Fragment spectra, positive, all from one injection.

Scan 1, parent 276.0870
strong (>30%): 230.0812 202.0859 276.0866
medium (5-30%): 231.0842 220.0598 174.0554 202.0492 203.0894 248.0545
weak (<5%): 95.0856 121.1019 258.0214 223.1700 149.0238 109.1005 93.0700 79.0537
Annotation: Ion C14H14NO5+, likely [M+H]+ of C14H13NO5; structure open. Confidence 0.99. Retention time: 5.4 min.
Peak assignments: 276.0866: precursor; 248.0545: C12H10NO5+; 230.0812: C13H12NO3+; 220.0598: C11H10NO4+; 202.0859: C12H12NO2+; 202.0492: C11H8NO3+; 174.0554: C10H8NO2+

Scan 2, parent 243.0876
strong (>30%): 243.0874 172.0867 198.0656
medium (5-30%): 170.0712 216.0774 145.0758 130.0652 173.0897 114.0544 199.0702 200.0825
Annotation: [M+H]+, C12H10N4O2, c1c(C)c(C)cc2nc3nc(O)nc(O)c3nc12, lumichrome [level 2]. Compound class: Organoheterocyclic compounds / Pteridines and derivatives. Retention time: 5.3 min.
Peak assignments: 243.0874: precursor; 216.0774: C11H10N3O2+; 200.0825: C11H10N3O+; 198.0656: C11H8N3O+; 172.0867: C10H10N3+; 170.0712: C10H8N3+; 145.0758: C9H9N2+; 130.0652: C9H8N+

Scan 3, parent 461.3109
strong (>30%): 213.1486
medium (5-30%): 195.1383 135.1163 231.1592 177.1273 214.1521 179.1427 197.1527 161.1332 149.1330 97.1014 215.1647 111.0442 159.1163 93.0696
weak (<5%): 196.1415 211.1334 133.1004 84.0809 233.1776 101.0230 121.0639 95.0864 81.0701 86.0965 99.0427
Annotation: The ion is C24H45O8+. Confidence 1.00. Retention time: 5.6 min.
Peak assignments: 231.1592: C12H23O4+; 215.1647: C12H23O3+; 213.1486: C12H21O3+; 211.1334: C12H19O3+; 197.1527: C12H21O2+; 195.1383: C12H19O2+; 179.1427: C12H19O+; 177.1273: C12H17O+; 161.1332: C12H17+; 159.1163: C12H15+; 149.1330: C11H17+; 135.1163: C10H15+; 133.1004: C10H13+; 111.0442: C6H7O2+; 97.1014: C7H13+; 93.0696: C7H9+

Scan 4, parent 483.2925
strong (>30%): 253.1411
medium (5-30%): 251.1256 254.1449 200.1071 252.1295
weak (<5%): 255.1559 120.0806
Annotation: The ion is C24H44NaO8+. Confidence 0.97. Retention time: 5.6 min.
Peak assignments: 253.1411: C12H22NaO4+; 251.1256: C12H20NaO4+

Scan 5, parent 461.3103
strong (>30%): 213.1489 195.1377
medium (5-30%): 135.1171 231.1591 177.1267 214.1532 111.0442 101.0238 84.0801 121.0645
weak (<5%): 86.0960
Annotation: The ion is C24H45O8+. Confidence 1.00. Retention time: 5.7 min.
Peak assignments: 231.1591: C12H23O4+; 213.1489: C12H21O3+; 195.1377: C12H19O2+; 177.1267: C12H17O+; 135.1171: C10H15+; 121.0645: C8H9O+; 111.0442: C6H7O2+; 101.0238: C4H5O3+

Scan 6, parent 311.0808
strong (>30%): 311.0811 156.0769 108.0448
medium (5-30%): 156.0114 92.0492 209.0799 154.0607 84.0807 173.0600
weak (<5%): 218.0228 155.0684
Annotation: [M+H]+ of Sulfadimethoxine (C12H14N4O4S); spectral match. COc1cc(NS(=O)(=O)c2ccc(N)cc2)nc(OC)n1 Could also be Sulfadoxine (COc1ncnc(NS(=O)(=O)c2ccc(N)cc2)c1OC). Class: Benzenoids / Benzene and substituted derivatives. Retention time: 5.5 min.
Peak assignments: 311.0811: precursor; 218.0228: C6H8N3O4S+; 156.0769: C6H10N3O2+; 156.0114: C6H6NO2S+; 154.0607: C6H8N3O2+; 108.0448: C6H6NO+; 92.0492: C6H6N+

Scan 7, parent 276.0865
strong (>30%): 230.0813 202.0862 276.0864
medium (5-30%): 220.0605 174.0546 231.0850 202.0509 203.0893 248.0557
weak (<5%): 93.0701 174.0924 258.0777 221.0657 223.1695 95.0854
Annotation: Ion C14H14NO5+, likely [M+H]+ of C14H13NO5; structure open. Confidence 0.99. Retention time: 5.5 min.
Peak assignments: 276.0864: precursor; 248.0557: C12H10NO5+; 230.0813: C13H12NO3+; 220.0605: C11H10NO4+; 202.0862: C12H12NO2+; 174.0546: C10H8NO2+

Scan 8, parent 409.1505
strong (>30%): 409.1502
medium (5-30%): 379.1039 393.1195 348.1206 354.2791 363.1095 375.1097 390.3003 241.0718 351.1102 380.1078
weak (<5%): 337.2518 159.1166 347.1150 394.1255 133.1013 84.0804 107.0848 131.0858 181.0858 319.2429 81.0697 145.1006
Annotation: Ion C21H21N4O5+, likely [M+H]+ of C21H20N4O5; structure open. Confidence 0.95. Retention time: 5.6 min.
Peak assignments: 409.1502: precursor; 393.1195: C20H17N4O5+; 379.1039: C19H15N4O5+; 351.1102: C20H17NO5+•; 348.1206: C19H16N4O3+•; 241.0718: C12H9N4O2+; 181.0858: C10H13O3+; 159.1166: C12H15+; 145.1006: C11H13+; 133.1013: C10H13+; 131.0858: C10H11+; 107.0848: C8H11+; 84.0804: C5H10N+; 81.0697: C6H9+

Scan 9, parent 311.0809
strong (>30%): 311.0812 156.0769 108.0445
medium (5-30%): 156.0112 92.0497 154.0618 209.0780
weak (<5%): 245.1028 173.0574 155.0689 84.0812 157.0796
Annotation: Level 2: Sulfadimethoxine | C12H14N4O4S | [M+H]+ | COc1cc(NS(=O)(=O)c2ccc(N)cc2)nc(OC)n1 Ambiguous: Sulfadoxine (COc1ncnc(NS(=O)(=O)c2ccc(N)cc2)c1OC) fits too. Compound class: Benzene and substituted derivatives. Retention time: 5.6 min.
Peak assignments: 311.0812: precursor; 245.1028: C12H13N4O2+; 156.0769: C6H10N3O2+; 156.0112: C6H6NO2S+; 154.0618: C6H8N3O2+; 108.0445: C6H6NO+; 92.0497: C6H6N+

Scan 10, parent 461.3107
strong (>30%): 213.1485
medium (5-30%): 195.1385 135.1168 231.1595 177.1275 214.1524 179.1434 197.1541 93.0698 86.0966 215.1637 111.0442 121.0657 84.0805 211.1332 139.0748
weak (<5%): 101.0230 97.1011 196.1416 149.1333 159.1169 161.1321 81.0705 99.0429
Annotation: The ion is C24H45O8+. Confidence 1.00. Retention time: 5.6 min.
Peak assignments: 231.1595: C12H23O4+; 215.1637: C12H23O3+; 213.1485: C12H21O3+; 211.1332: C12H19O3+; 197.1541: C12H21O2+; 195.1385: C12H19O2+; 179.1434: C12H19O+; 177.1275: C12H17O+; 149.1333: C11H17+; 139.0748: C8H11O2+; 135.1168: C10H15+; 111.0442: C6H7O2+; 101.0230: C4H5O3+; 97.1011: C7H13+; 93.0698: C7H9+

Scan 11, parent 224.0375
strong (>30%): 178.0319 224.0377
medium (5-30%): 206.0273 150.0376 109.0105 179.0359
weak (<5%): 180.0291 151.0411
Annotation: Ion C10H10NO3S+, likely [M+H]+ of C10H9NO3S; structure open. Confidence 0.99. Retention time: 4.4 min.
Peak assignments: 224.0377: precursor; 206.0273: C10H8NO2S+; 178.0319: C9H8NOS+; 150.0376: C8H8NS+; 109.0105: C6H5S+
Candidates for C10H9NO3S [M+H]+, with the chance of each: 2-(2-oxo-1,3-benzothiazol-3-yl)propanoic acid, CC(C(=O)O)n1c(=O)sc2ccccc21: 0.10; 2-(3-oxo-1,2-benzothiazol-2-yl)propanoic acid, CC(C(=O)O)n1sc2ccccc2c1=O: 0.04; not listed: 0.86

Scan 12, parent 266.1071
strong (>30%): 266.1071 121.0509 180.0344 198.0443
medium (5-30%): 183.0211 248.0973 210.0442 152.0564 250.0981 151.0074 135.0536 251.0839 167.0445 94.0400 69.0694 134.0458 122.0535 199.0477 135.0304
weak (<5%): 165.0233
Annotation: Ion C11H16N5OS+, likely [M+H]+ of C11H15N5OS; structure open. Likely class: Imidazopyrimidines. Confidence 0.96. Retention time: 5.6 min.
Peak assignments: 266.1071: precursor; 251.0839: C10H13N5OS+•; 210.0442: C7H8N5OS+; 198.0443: C6H8N5OS+; 183.0211: C5H5N5OS+•; 180.0344: C6H6N5S+; 165.0233: C6H5N4S+; 152.0564: C5H6N5O+; 151.0074: C5H3N4S+; 135.0536: C5H5N5+•; 135.0304: C5H3N4O+; 134.0458: C5H4N5+; 121.0509: C5H5N4+; 94.0400: C4H4N3+; 69.0694: C5H9+
Candidates for C11H15N5OS [M+H]+, with the chance of each: CC(C)=CCNc1nc(S(C)=O)nc2nc[nH]c12 (in silico): 0.21; not listed: 0.79

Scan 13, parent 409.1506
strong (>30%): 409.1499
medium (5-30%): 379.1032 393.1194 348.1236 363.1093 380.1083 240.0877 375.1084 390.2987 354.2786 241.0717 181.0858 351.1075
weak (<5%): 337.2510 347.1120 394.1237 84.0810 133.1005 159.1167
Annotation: Ion C21H21N4O5+, likely [M+H]+ of C21H20N4O5; structure open. Confidence 0.93. Retention time: 5.6 min.
Peak assignments: 409.1499: precursor; 393.1194: C20H17N4O5+; 379.1032: C19H15N4O5+; 375.1084: C20H15N4O4+; 363.1093: C19H15N4O4+; 351.1075: C18H15N4O4+; 241.0717: C12H9N4O2+; 181.0858: C10H13O3+; 159.1167: C12H15+; 133.1005: C10H13+; 84.0810: C5H10N+

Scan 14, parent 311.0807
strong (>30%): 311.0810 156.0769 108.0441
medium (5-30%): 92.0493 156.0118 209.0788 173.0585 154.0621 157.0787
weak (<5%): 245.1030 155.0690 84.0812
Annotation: [M+H]+, C12H14N4O4S, COc1cc(NS(=O)(=O)c2ccc(N)cc2)nc(OC)n1, Sulfadimethoxine [level 2] The spectrum does not separate it from Sulfadoxine (COc1ncnc(NS(=O)(=O)c2ccc(N)cc2)c1OC). Class: Benzene and substituted derivatives. Retention time: 5.6 min.
Peak assignments: 311.0810: precursor; 245.1030: C12H13N4O2+; 173.0585: C9H7N3O+•; 156.0769: C6H10N3O2+; 156.0118: C6H6NO2S+; 154.0621: C8H10O3+•; 108.0441: C6H6NO+; 92.0493: C6H6N+

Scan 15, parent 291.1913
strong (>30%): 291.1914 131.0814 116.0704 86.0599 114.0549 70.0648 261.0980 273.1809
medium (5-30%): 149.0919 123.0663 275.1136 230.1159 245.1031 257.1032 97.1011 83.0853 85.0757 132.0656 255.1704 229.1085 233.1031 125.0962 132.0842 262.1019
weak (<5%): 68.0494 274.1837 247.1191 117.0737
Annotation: Ion C13H27N2O5+, likely [M+H]+ of C13H26N2O5; structure open. Likely class: Carboxylic acids and derivatives. Confidence 0.94. Retention time: 4.3 min.
Peak assignments: 291.1914: precursor; 273.1809: C13H25N2O4+; 255.1704: C13H23N2O3+; 149.0919: C5H13N2O3+; 132.0656: C5H10NO3+; 131.0814: C5H11N2O2+; 125.0962: C8H13O+; 116.0704: C5H10NO2+; 114.0549: C5H8NO2+; 97.1011: C7H13+; 86.0599: C4H8NO+; 85.0757: C4H9N2+; 83.0853: C6H11+; 70.0648: C4H8N+; 68.0494: C4H6N+
Candidates for C13H26N2O5 [M+H]+, with the chance of each: CCCCCC(O)CC(=O)N(O)CCCC(N)C(=O)O (in silico): 0.16; not listed: 0.84

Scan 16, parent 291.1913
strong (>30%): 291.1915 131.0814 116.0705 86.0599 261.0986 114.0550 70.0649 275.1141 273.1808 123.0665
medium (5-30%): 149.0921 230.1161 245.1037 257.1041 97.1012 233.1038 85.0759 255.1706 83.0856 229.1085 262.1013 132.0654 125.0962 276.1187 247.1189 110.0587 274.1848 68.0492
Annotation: Ion C13H27N2O5+, likely [M+H]+ of C13H26N2O5; structure open. Likely class: Carboxylic acids and derivatives. Confidence 0.92. Retention time: 4.3 min.
Peak assignments: 291.1915: precursor; 273.1808: C13H25N2O4+; 255.1706: C13H23N2O3+; 149.0921: C5H13N2O3+; 132.0654: C5H10NO3+; 131.0814: C5H11N2O2+; 125.0962: C8H13O+; 116.0705: C5H10NO2+; 114.0550: C5H8NO2+; 97.1012: C7H13+; 86.0599: C4H8NO+; 85.0759: C4H9N2+; 83.0856: C6H11+; 70.0649: C4H8N+; 68.0492: C4H6N+
Candidates for C13H26N2O5 [M+H]+, with the chance of each: CCCCCC(O)CC(=O)N(O)CCCC(N)C(=O)O (in silico): 0.16; not listed: 0.84

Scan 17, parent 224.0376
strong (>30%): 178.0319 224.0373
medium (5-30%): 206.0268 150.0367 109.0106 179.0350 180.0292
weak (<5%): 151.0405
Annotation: Ion C10H10NO3S+, likely [M+H]+ of C10H9NO3S; structure open. Confidence 0.99. Retention time: 4.4 min.
Peak assignments: 224.0373: precursor; 206.0268: C10H8NO2S+; 178.0319: C9H8NOS+; 150.0367: C8H8NS+; 109.0106: C6H5S+
Candidates for C10H9NO3S [M+H]+, with the chance of each: 2-(2-oxo-1,3-benzothiazol-3-yl)propanoic acid, CC(C(=O)O)n1c(=O)sc2ccccc21: 0.10; 2-(3-oxo-1,2-benzothiazol-2-yl)propanoic acid, CC(C(=O)O)n1sc2ccccc2c1=O: 0.04; not listed: 0.86

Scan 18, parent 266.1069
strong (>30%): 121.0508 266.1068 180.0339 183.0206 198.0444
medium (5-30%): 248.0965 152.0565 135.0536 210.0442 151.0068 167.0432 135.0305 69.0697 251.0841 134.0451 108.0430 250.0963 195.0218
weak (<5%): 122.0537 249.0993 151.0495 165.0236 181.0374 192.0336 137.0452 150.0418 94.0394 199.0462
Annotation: Ion C11H16N5OS+, likely [M+H]+ of C11H15N5OS; structure open. Likely class: Imidazopyrimidines. Confidence 0.96. Retention time: 5.6 min.
Peak assignments: 266.1068: precursor; 248.0965: C11H14N5S+; 210.0442: C7H8N5OS+; 198.0444: C6H8N5OS+; 183.0206: C5H5N5OS+•; 180.0339: C6H6N5S+; 165.0236: C6H5N4S+; 152.0565: C5H6N5O+; 151.0068: C5H3N4S+; 135.0536: C5H5N5+•; 135.0305: C5H3N4O+; 134.0451: C5H4N5+; 121.0508: C5H5N4+; 69.0697: C5H9+
Candidates for C11H15N5OS [M+H]+, with the chance of each: CC(C)=CCNc1nc(S(C)=O)nc2nc[nH]c12 (in silico): 0.21; not listed: 0.79

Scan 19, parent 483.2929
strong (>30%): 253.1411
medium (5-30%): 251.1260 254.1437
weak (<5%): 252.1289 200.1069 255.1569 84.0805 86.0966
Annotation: The ion is C24H44NaO8+. Confidence 0.97. Retention time: 5.6 min.
Peak assignments: 253.1411: C12H22NaO4+; 251.1260: C12H20NaO4+

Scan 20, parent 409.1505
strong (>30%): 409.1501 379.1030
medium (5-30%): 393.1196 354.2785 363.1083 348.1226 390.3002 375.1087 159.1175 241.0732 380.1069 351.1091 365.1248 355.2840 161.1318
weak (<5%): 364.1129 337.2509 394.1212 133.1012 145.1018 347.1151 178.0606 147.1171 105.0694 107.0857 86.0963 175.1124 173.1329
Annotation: Ion C21H21N4O5+, likely [M+H]+ of C21H20N4O5; structure open. Confidence 0.94. Retention time: 5.6 min.
Peak assignments: 409.1501: precursor; 393.1196: C20H17N4O5+; 379.1030: C19H15N4O5+; 375.1087: C20H15N4O4+; 365.1248: C19H17N4O4+; 363.1083: C19H15N4O4+; 351.1091: C18H15N4O4+; 241.0732: C14H11NO3+•; 178.0606: C8H8N3O2+; 175.1124: C12H15O+; 173.1329: C13H17+; 159.1175: C12H15+; 147.1171: C11H15+; 145.1018: C11H13+; 133.1012: C10H13+; 107.0857: C8H11+; 105.0694: C8H9+; 86.0963: C5H12N+

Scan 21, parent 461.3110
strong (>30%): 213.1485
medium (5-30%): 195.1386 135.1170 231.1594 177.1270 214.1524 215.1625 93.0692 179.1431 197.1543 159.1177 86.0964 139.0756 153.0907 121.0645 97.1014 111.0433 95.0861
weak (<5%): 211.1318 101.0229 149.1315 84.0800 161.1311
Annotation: The ion is C24H45O8+. Confidence 1.00. Retention time: 5.7 min.
Peak assignments: 231.1594: C12H23O4+; 213.1485: C12H21O3+; 211.1318: C12H19O3+; 197.1543: C12H21O2+; 195.1386: C12H19O2+; 179.1431: C12H19O+; 177.1270: C12H17O+; 159.1177: C12H15+; 153.0907: C9H13O2+; 149.1315: C11H17+; 139.0756: C8H11O2+; 135.1170: C10H15+; 121.0645: C8H9O+; 111.0433: C6H7O2+; 101.0229: C4H5O3+; 97.1014: C7H13+; 95.0861: C7H11+; 93.0692: C7H9+

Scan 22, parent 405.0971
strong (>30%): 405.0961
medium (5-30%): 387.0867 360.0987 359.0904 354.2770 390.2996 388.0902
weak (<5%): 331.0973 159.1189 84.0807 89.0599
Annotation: Best formula C17H9FN10O2 as [M+H]+; not identified further. Retention time: 5.7 min.
Peak assignments: 405.0961: precursor; 387.0867: C17H8FN10O+; 360.0987: C16H9FN10+•; 359.0904: C16H8FN10+

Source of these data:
Organism or sample type: Burkholderia cenocepacia
Acquired on: impact II
Sample: strain: K56-2; method: positive mode, impact II; genotype: hmgA mutant (pyomelanin-producing); medium: synthetic CF sputum medium (SCFM2)
Study: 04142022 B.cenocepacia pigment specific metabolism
